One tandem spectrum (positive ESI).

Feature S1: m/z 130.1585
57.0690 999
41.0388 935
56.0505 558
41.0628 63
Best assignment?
The ion is C8H20N+. Likely class: Organonitrogen compounds. Estimated probability 0.99. Elutes at 78.4 min.
Annotated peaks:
41.0388 = C3H5+ (loss of C5H15N)
57.0690 = C4H9+ (loss of C4H11N)

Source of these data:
Sample origin: Homo sapiens
Instrument: 6545 Q-TOF LC/MS
Sample metadata: blank or medium control
Study design: The study tests how chromatographic conditions affect compound identification in untargeted metabolomics of human samples. HILIC and reversed-phase LC were compared while varying injection volume, sample dilution, gradient length and iterative acquisition.
Dataset: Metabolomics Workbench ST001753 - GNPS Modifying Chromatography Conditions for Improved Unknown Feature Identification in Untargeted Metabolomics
Keywords: GNPS
